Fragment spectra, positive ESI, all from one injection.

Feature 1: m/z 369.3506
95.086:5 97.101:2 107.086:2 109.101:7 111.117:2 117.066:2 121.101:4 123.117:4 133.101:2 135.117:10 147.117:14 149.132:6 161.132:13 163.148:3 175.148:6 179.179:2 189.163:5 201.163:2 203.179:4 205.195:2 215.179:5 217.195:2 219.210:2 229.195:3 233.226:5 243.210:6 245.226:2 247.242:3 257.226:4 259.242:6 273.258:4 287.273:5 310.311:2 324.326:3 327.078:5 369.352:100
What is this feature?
Ion formula C27H45+; adduct and structure open. Observed at 34.6 min.
Fragment ions: 95.086 C7H11+ | 97.101 C7H13+ | 107.086 C8H11+ | 109.101 C8H13+ | 111.117 C8H15+ | 121.101 C9H13+ | 123.117 C9H15+ | 133.101 C10H13+ | 135.117 C10H15+ | 147.117 C11H15+ | 149.132 C11H17+ | 161.132 C12H17+ | 163.148 C12H19+ | 175.148 C13H19+ (C14H26 lost) | 179.179 C13H23+ (C14H22 lost) | 189.163 C14H21+ (C13H24 lost) | 201.163 C15H21+ (C12H24 lost) | 203.179 C15H23+ (C12H22 lost) | 205.195 C15H25+ (C12H20 lost) | 215.179 C16H23+ (C11H22 lost) | 217.195 C16H25+ (C11H20 lost) | 219.210 C16H27+ (C11H18 lost) | 229.195 C17H25+ (C10H20 lost) | 233.226 C17H29+ (C10H16 lost) | 243.210 C18H27+ (C9H18 lost) | 245.226 C18H29+ (C9H16 lost) | 247.242 C18H31+ (C9H14 lost) | 257.226 C19H29+ (C8H16 lost) | 259.242 C19H31+ (C8H14 lost) | 273.258 C20H33+ (C7H12 lost) | 287.273 C21H35+ (C6H10 lost) | 369.352 C27H45+ (precursor)

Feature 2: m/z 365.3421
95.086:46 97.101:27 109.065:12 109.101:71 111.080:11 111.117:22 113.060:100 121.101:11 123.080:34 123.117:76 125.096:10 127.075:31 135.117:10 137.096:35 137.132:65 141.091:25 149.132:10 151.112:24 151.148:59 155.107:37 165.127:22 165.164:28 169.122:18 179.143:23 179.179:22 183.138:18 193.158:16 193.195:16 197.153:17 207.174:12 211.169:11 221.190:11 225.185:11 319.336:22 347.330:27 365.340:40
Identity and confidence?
Ion formula C24H45O2+; adduct and structure open. Observed at 36.6 min.
Fragment ions: 95.086 C7H11+ | 97.101 C7H13+ | 109.065 C7H9O+ | 109.101 C8H13+ | 111.080 C7H11O+ | 111.117 C8H15+ | 113.060 C6H9O2+ | 121.101 C9H13+ | 123.080 C8H11O+ | 123.117 C9H15+ | 125.096 C8H13O+ | 127.075 C7H11O2+ | 135.117 C10H15+ | 137.096 C9H13O+ | 137.132 C10H17+ | 141.091 C8H13O2+ | 149.132 C11H17+ | 151.112 C10H15O+ | 151.148 C11H19+ | 155.107 C9H15O2+ | 165.127 C11H17O+ | 165.164 C12H21+ | 169.122 C10H17O2+ (C14H28 lost) | 179.143 C12H19O+ (C12H26O lost) | 179.179 C13H23+ (C11H22O2 lost) | 183.138 C11H19O2+ (C13H26 lost) | 193.158 C13H21O+ (C11H24O lost) | 193.195 C14H25+ (C10H20O2 lost) | 197.153 C12H21O2+ (C12H24 lost) | 207.174 C14H23O+ (C10H22O lost) | 211.169 C13H23O2+ (C11H22 lost) | 221.190 C15H25O+ (C9H20O lost) | 225.185 C14H25O2+ (C10H20 lost) | 319.336 C23H43+ (CH2O2 lost) | 347.330 C24H43O+ (H2O lost) | 365.340 C24H45O2+ (precursor)

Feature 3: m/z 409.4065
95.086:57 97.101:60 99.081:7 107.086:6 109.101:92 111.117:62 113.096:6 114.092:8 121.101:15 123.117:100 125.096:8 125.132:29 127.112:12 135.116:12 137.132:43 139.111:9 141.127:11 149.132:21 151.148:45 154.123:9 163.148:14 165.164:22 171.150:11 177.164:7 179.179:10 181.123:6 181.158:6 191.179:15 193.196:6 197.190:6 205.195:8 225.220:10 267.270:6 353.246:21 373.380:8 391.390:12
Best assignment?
Ion C27H53O2+, likely [M+H]+ of C27H52O2; structure open. Observed at 36.0 min.
Fragment ions: 95.086 C7H11+ | 97.101 C7H13+ | 99.081 C6H11O+ | 107.086 C8H11+ | 109.101 C8H13+ | 111.117 C8H15+ | 113.096 C7H13O+ | 121.101 C9H13+ | 123.117 C9H15+ | 125.096 C8H13O+ | 125.132 C9H17+ | 127.112 C8H15O+ | 135.116 C10H15+ | 137.132 C10H17+ | 139.111 C9H15O+ | 141.127 C9H17O+ | 149.132 C11H17+ | 151.148 C11H19+ | 163.148 C12H19+ | 165.164 C12H21+ | 177.164 C13H21+ | 179.179 C13H23+ | 181.158 C12H21O+ | 191.179 C14H23+ | 193.196 C14H25+ | 197.190 C13H25O+ | 205.195 C15H25+ | 225.220 C15H29O+ (C12H24O lost) | 267.270 C18H35O+ (C9H18O lost) | 373.380 C27H49+ (2 H2O lost)

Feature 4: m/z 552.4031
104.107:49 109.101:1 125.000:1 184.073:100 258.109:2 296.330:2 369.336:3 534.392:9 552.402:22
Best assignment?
Fragments are those of a lysophosphatidylcholine. Mass fits LPC 20:0, C28H58NO7P, as [M+H]+. The spectrum gives chain length, not branching or attachment site. Observed at 29.7 min.
Fragment ions: 104.107 C5H14NO+ | 184.073 C5H15NO4P+ | 534.392 C28H57NO6P+ (H2O lost) | 552.402 C28H59NO7P+ (precursor)

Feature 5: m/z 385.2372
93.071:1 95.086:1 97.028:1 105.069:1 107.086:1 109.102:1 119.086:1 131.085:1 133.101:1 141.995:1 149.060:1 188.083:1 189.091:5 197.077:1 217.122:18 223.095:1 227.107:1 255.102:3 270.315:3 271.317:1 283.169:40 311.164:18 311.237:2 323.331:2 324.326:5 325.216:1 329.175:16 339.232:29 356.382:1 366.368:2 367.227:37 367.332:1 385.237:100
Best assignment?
Ion formula C24H33O4+; adduct and structure open. Observed at 32.9 min.
Fragment ions: 189.091 C12H13O2+ (C12H20O2 lost) | 217.122 C14H17O2+ (C10H16O2 lost) | 255.102 C16H15O3+ (C8H18O lost) | 283.169 C19H23O2+ (C5H10O2 lost) | 311.164 C20H23O3+ (C4H10O lost) | 311.237 C22H31O+ (C2H2O3 lost) | 329.175 C20H25O4+ (C4H8 lost) | 339.232 C23H31O2+ (CH2O2 lost) | 367.227 C24H31O3+ (H2O lost) | 385.237 C24H33O4+ (precursor)

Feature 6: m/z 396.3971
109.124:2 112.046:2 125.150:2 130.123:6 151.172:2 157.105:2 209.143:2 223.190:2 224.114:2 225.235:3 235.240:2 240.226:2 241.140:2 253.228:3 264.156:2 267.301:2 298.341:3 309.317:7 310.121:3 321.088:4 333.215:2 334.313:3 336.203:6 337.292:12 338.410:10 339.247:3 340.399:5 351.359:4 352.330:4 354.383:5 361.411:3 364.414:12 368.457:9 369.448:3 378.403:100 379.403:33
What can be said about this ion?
Unknown. Observed at 37.6 min.

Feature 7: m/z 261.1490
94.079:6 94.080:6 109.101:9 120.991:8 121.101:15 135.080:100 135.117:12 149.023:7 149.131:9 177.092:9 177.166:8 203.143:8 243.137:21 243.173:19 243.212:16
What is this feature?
Ion formula C16H21O3+; adduct and structure open. Observed at 32.3 min.
Fragment ions: 109.101 C8H13+ (C8H8O3 lost) | 121.101 C9H13+ (C7H8O3 lost) | 135.080 C9H11O+ (C7H10O2 lost) | 135.117 C10H15+ (C6H6O3 lost) | 149.023 C8H5O3+ (C8H16 lost) | 177.092 C11H13O2+ (C5H8O lost) | 203.143 C14H19O+ (C2H2O2 lost) | 243.137 C16H19O2+ (H2O lost)

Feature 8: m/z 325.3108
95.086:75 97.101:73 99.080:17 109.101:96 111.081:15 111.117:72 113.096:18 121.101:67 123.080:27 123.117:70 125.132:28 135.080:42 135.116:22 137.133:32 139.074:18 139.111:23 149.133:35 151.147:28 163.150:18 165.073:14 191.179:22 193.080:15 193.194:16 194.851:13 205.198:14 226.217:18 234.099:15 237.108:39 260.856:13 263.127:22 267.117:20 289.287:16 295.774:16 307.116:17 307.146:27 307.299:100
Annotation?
Ion C21H41O2+, likely [M+H]+ of C21H40O2; structure open. Observed at 30.8 min.
Fragment ions: 95.086 C7H11+ | 97.101 C7H13+ | 99.080 C6H11O+ | 109.101 C8H13+ | 111.081 C7H11O+ | 111.117 C8H15+ | 113.096 C7H13O+ | 121.101 C9H13+ | 123.080 C8H11O+ | 123.117 C9H15+ | 125.132 C9H17+ | 135.116 C10H15+ (C11H26O2 lost) | 137.133 C10H17+ (C11H24O2 lost) | 139.111 C9H15O+ (C12H26O lost) | 149.133 C11H17+ (C10H24O2 lost) | 151.147 C11H19+ (C10H22O2 lost) | 163.150 C12H19+ (C9H22O2 lost) | 193.194 C14H25+ (C7H16O2 lost) | 289.287 C21H37+ (2 H2O lost) | 307.299 C21H39O+ (H2O lost)

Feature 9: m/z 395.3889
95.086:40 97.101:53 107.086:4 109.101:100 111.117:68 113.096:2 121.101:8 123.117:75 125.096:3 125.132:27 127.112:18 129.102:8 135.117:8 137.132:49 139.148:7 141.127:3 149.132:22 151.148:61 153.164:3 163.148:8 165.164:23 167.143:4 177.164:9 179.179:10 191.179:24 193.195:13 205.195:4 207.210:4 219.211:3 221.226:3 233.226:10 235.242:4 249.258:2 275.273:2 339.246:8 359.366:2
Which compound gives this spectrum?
Ion C26H51O2+, likely [M+H]+ of C26H50O2; structure open. Observed at 30.6 min.
Fragment ions: 95.086 C7H11+ | 97.101 C7H13+ | 109.101 C8H13+ | 111.117 C8H15+ | 121.101 C9H13+ | 123.117 C9H15+ | 125.132 C9H17+ | 127.112 C8H15O+ | 135.117 C10H15+ | 137.132 C10H17+ | 139.148 C10H19+ | 149.132 C11H17+ | 151.148 C11H19+ | 163.148 C12H19+ | 165.164 C12H21+ | 167.143 C11H19O+ | 177.164 C13H21+ | 179.179 C13H23+ | 191.179 C14H23+ | 193.195 C14H25+ | 235.242 C17H31+ (C9H20O2 lost)

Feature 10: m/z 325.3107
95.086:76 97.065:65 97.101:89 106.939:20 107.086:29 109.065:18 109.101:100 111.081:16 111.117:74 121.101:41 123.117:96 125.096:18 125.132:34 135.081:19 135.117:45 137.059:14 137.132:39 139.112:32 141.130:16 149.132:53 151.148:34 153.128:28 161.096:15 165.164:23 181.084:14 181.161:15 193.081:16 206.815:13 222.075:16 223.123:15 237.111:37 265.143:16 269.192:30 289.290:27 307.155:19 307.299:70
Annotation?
Ion C21H41O2+, likely [M+H]+ of C21H40O2; structure open. Observed at 29.8 min.
Fragment ions: 95.086 C7H11+ | 97.065 C6H9O+ | 97.101 C7H13+ | 107.086 C8H11+ | 109.065 C7H9O+ | 109.101 C8H13+ | 111.081 C7H11O+ | 111.117 C8H15+ | 121.101 C9H13+ | 123.117 C9H15+ | 125.096 C8H13O+ | 125.132 C9H17+ | 135.117 C10H15+ (C11H26O2 lost) | 137.132 C10H17+ (C11H24O2 lost) | 139.112 C9H15O+ (C12H26O lost) | 149.132 C11H17+ (C10H24O2 lost) | 151.148 C11H19+ (C10H22O2 lost) | 153.128 C10H17O+ (C11H24O lost) | 165.164 C12H21+ (C9H20O2 lost) | 289.290 C21H37+ (2 H2O lost) | 307.299 C21H39O+ (H2O lost)

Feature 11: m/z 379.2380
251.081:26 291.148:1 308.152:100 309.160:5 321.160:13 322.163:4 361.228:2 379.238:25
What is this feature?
Ion C24H31N2O2+, likely [M+H]+ of C24H30N2O2; structure open. Observed at 30.0 min.
Fragment ions: 251.081 C15H11N2O2+ (C9H20 lost) | 309.160 C19H21N2O2+ (C5H10 lost) | 321.160 C20H21N2O2+ (C4H10 lost) | 379.238 C24H31N2O2+ (precursor)
Candidates for C24H30N2O2 [M+H]+, with the chance of each: 1,4-bis(pentylamino)anthracene-9,10-dione, CCCCCNc1ccc(NCCCCC)c2c1C(=O)c1ccccc1C2=O (48%) | 1,4-bis(3-methylbutylamino)anthracene-9,10-dione, CC(C)CCNc1ccc(NCCC(C)C)c2c1C(=O)c1ccccc1C2=O (5%) | 1,4-bis(2-methylbutylamino)anthracene-9,10-dione, CCC(C)CNc1ccc(NCC(C)CC)c2c1C(=O)c1ccccc1C2=O (4%) | 1,5-bis(pentylamino)anthracene-9,10-dione, CCCCCNc1cccc2c1C(=O)c1cccc(NCCCCC)c1C2=O (3%) | something else (40%)

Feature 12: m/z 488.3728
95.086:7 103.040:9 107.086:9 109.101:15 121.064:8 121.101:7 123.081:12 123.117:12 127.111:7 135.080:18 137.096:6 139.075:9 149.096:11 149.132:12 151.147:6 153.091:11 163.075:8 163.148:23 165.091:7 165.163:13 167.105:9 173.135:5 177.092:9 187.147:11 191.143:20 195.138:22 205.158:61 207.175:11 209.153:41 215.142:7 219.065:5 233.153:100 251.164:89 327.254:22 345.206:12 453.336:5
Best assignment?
Ion C30H50NO4+, likely [M+NH4]+ of C30H46O4; structure open. Observed at 32.8 min.
Fragment ions: 95.086 C7H11+ | 103.040 C4H7O3+ | 107.086 C8H11+ | 109.101 C8H13+ | 121.064 C8H9O+ | 121.101 C9H13+ | 123.081 C8H11O+ | 123.117 C9H15+ | 127.111 C8H15O+ | 135.080 C9H11O+ | 137.096 C9H13O+ | 139.075 C8H11O2+ | 149.096 C10H13O+ | 149.132 C11H17+ | 153.091 C9H13O2+ | 163.075 C10H11O2+ | 163.148 C12H19+ | 165.091 C10H13O2+ | 165.163 C12H21+ | 177.092 C11H13O2+ | 187.147 C14H19+ | 191.143 C13H19O+ | 195.138 C12H19O2+ | 205.158 C14H21O+ | 207.175 C14H23O+ | 209.153 C13H21O2+ | 215.142 C15H19O+ | 219.065 C12H11O4+ | 233.153 C15H21O2+ | 251.164 C15H23O3+ | 327.254 C19H35O4+ (C11H15N lost) | 345.206 C21H29O4+ (C9H21N lost) | 453.336 C30H45O3+ (H2O + NH3 lost)

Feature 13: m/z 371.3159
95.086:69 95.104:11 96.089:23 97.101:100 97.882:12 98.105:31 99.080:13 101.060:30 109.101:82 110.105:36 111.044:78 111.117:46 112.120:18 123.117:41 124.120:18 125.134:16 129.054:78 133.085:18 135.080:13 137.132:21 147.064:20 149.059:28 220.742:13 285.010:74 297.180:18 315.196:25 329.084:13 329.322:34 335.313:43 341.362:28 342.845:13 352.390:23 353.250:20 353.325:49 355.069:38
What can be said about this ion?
Ion C22H43O4+, likely [M+H]+ of C22H42O4; structure open. Observed at 33.2 min.
Fragment ions: 95.086 C7H11+ | 97.101 C7H13+ | 99.080 C6H11O+ | 101.060 C5H9O2+ | 109.101 C8H13+ | 111.044 C6H7O2+ | 111.117 C8H15+ | 123.117 C9H15+ | 125.134 C9H17+ | 129.054 C6H9O3+ | 135.080 C9H11O+ | 137.132 C10H17+ | 147.064 C6H11O4+
Candidates for C22H42O4 [M+H]+, with the chance of each: Di(2-ethylhexyl) adipate, CCCCC(CC)COC(=O)CCCCC(=O)OCC(CC)CCCC (15%) | 6-hexadecoxy-6-oxohexanoic acid, CCCCCCCCCCCCCCCCOC(=O)CCCCC(=O)O (10%) | 6-(2-hexyldecoxy)-6-oxohexanoic acid, CCCCCCCCC(CCCCCC)COC(=O)CCCCC(=O)O (4%) | Dioctyl adipate, CCCCCCCCOC(=O)CCCCC(=O)OCCCCCCCC (3%) | something else (68%)

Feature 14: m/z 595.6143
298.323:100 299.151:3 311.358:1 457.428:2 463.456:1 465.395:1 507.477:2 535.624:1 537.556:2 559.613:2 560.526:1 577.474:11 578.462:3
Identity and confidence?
Unknown. Observed at 30.9 min.

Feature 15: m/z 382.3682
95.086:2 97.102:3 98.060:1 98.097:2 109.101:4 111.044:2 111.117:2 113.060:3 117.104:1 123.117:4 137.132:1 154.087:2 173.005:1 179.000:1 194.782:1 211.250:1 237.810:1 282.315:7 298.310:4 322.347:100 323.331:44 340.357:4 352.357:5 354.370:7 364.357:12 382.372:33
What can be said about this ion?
Ion C24H48NO2+, likely [M+H]+ of C24H47NO2; structure open. Observed at 36.1 min.
Fragment ions: 282.315 C19H40N+ (C5H8O2 lost) | 322.347 C22H44N+ (C2H4O2 lost) | 323.331 C22H43O+ (C2H5NO lost) | 352.357 C23H46NO+ (CH2O lost) | 354.370 C23H48NO+ (CO lost) | 364.357 C24H46NO+ (H2O lost) | 382.372 C24H48NO2+ (precursor)

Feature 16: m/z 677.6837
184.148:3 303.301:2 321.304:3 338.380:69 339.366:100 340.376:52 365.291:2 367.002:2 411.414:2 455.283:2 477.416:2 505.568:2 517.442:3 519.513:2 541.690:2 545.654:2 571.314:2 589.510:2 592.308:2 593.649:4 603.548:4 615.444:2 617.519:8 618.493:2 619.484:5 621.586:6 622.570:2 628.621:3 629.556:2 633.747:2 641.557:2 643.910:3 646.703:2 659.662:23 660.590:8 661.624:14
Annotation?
Unassigned. Observed at 37.8 min.

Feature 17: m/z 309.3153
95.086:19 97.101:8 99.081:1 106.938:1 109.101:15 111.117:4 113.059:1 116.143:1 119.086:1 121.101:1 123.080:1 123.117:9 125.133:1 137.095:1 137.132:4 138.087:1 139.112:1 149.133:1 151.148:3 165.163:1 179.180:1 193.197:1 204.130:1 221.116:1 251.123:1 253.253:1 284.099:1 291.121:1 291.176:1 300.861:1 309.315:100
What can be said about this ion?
Ion formula C21H41O+; adduct and structure open. Observed at 33.0 min.
Fragment ions: 95.086 C7H11+ | 97.101 C7H13+ | 99.081 C6H11O+ | 109.101 C8H13+ | 111.117 C8H15+ (C13H26O lost) | 121.101 C9H13+ (C12H28O lost) | 123.117 C9H15+ (C12H26O lost) | 125.133 C9H17+ (C12H24O lost) | 137.132 C10H17+ (C11H24O lost) | 151.148 C11H19+ (C10H22O lost) | 165.163 C12H21+ (C9H20O lost) | 179.180 C13H23+ (C8H18O lost) | 253.253 C17H33O+ (C4H8 lost) | 309.315 C21H41O+ (precursor)

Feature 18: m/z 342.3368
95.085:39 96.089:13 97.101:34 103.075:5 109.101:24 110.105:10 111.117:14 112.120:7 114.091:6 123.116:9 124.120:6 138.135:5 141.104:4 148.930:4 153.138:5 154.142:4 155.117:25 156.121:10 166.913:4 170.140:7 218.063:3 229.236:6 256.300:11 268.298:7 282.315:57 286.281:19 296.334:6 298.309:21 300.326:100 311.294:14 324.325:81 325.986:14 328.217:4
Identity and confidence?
Ion C21H44NO2+, likely [M+H]+ of C21H43NO2; structure open. Observed at 30.1 min.
Fragment ions: 95.085 C7H11+ | 97.101 C7H13+ | 103.075 C5H11O2+ | 109.101 C8H13+ | 111.117 C8H15+ | 114.091 C6H12NO+ | 123.116 C9H15+ | 256.300 C17H38N+ (C4H6O2 lost) | 268.298 C18H38N+ (C3H6O2 lost) | 282.315 C19H40N+ (C2H4O2 lost) | 298.309 C19H40NO+ (C2H4O lost) | 300.326 C19H42NO+ (C2H2O lost) | 311.294 C20H39O2+ (CH5N lost) | 324.325 C21H42NO+ (H2O lost)

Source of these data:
Source: Homo sapiens
Mass spectrometer: LTQ Orbitrap Velos
Study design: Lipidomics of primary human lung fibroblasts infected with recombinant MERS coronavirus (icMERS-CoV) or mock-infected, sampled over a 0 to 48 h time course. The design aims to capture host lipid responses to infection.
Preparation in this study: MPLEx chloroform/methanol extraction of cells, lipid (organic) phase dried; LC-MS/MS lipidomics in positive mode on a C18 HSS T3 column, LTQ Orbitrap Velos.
Run details: time: 48 h; material: primary lung fibroblasts; treatment: icMERS-CoV infection; method: lipidomics LC-MS/MS, HSST3 column, positive mode
Title: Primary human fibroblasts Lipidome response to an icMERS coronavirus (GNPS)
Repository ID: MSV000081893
